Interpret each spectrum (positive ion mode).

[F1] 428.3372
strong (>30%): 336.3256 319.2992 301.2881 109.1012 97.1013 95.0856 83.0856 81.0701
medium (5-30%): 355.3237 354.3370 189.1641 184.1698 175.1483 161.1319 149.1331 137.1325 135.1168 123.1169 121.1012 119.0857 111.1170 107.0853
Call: The ion is C24H46NO5+. Confidence 0.96. Eluted at 6.2 min.
Peak formulas, by exact mass: 354.3370 C22H44NO2+; 336.3256 C22H42NO+; 319.2992 C22H39O+; 301.2881 C22H37+; 189.1641 C14H21+; 184.1698 C11H22NO+; 175.1483 C13H19+; 161.1319 C12H17+; 149.1331 C11H17+; 137.1325 C10H17+; 135.1168 C10H15+; 123.1169 C9H15+; 121.1012 C9H13+; 119.0857 C9H11+; 111.1170 C8H15+; 109.1012 C8H13+; 107.0853 C8H11+; 97.1013 C7H13+; 95.0856 C7H11+; 83.0856 C6H11+; 81.0701 C6H9+

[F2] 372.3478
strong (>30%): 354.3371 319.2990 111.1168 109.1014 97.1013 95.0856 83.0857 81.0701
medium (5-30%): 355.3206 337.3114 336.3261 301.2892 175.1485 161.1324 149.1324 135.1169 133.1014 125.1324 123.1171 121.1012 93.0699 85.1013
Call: The ion is C22H46NO3+. Confidence 1.00. Eluted at 6.0 min.
Peak formulas, by exact mass: 355.3206 C22H43O3+; 354.3371 C22H44NO2+; 337.3114 C22H41O2+; 336.3261 C22H42NO+; 319.2990 C22H39O+; 301.2892 C22H37+; 175.1485 C13H19+; 161.1324 C12H17+; 149.1324 C11H17+; 135.1169 C10H15+; 133.1014 C10H13+; 125.1324 C9H17+; 123.1171 C9H15+; 121.1012 C9H13+; 111.1168 C8H15+; 109.1014 C8H13+; 97.1013 C7H13+; 95.0856 C7H11+; 93.0699 C7H9+; 85.1013 C6H13+; 83.0857 C6H11+; 81.0701 C6H9+

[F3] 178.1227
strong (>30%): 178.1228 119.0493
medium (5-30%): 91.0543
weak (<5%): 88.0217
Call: The ion is C11H16NO+. Confidence 1.00. Eluted at 0.6 min.
Possible structures for C11H16NO [M]+ (probability): 0.15 trimethyl(phenacyl)azanium, C[N+](C)(C)CC(=O)c1ccccc1; 0.05 (2-formylphenyl)methyl-trimethylazanium, C[N+](C)(C)Cc1ccccc1C=O; 0.80 none of these
Peak formulas, by exact mass: 178.1228 C11H16NO+ precursor; 119.0493 C8H7O+; 91.0543 C7H7+

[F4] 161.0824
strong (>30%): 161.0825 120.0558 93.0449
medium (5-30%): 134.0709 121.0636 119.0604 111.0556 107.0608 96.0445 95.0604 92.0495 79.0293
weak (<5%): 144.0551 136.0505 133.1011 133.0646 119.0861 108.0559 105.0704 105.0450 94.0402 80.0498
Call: The ion is C8H9N4+. Confidence 0.97. Eluted at 0.1 min.
Peak formulas, by exact mass: 161.0825 C8H9N4+ precursor; 134.0709 C7H8N3+; 121.0636 C6H7N3+•; 120.0558 C6H6N3+; 119.0604 C7H7N2+; 108.0559 C5H6N3+; 107.0608 C6H7N2+; 95.0604 C5H7N2+; 93.0449 C5H5N2+; 92.0495 C6H6N+; 79.0293 C4H3N2+

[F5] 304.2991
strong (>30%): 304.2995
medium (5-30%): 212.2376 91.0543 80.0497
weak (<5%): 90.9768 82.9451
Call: The ion is C21H38N+. Confidence 1.00. Eluted at 8.1 min.
Peak formulas, by exact mass: 304.2995 C21H38N+ precursor; 212.2376 C14H30N+; 91.0543 C7H7+; 80.0497 C5H6N+

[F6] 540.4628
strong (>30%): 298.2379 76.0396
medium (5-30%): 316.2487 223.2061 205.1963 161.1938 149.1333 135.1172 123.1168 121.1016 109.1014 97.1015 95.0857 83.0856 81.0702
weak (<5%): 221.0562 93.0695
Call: The ion is C32H62NO5+. Confidence 1.00. Eluted at 7.0 min.
Peak formulas, by exact mass: 316.2487 C17H34NO4+; 298.2379 C17H32NO3+; 223.2061 C15H27O+; 149.1333 C11H17+; 135.1172 C10H15+; 123.1168 C9H15+; 121.1016 C9H13+; 109.1014 C8H13+; 97.1015 C7H13+; 95.0857 C7H11+; 83.0856 C6H11+; 81.0702 C6H9+; 76.0396 C2H6NO2+

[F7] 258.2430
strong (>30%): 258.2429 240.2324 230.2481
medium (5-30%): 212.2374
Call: Ion C15H32NO2+, likely [M+H]+ of C15H31NO2; structure open. Confidence 0.94. Eluted at 6.0 min.
Peak formulas, by exact mass: 258.2429 C15H32NO2+ precursor; 240.2324 C15H30NO+; 230.2481 C14H32NO+; 212.2374 C14H30N+

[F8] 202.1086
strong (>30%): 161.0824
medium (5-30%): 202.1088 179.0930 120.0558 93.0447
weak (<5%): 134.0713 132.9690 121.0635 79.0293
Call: The ion is C10H12N5+. Confidence 0.99. Eluted at 7.4 min.
Peak formulas, by exact mass: 202.1088 C10H12N5+ precursor; 161.0824 C8H9N4+; 120.0558 C6H6N3+; 93.0447 C5H5N2+; 79.0293 C4H3N2+

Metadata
Mass spectrometer: Q Exactive
Study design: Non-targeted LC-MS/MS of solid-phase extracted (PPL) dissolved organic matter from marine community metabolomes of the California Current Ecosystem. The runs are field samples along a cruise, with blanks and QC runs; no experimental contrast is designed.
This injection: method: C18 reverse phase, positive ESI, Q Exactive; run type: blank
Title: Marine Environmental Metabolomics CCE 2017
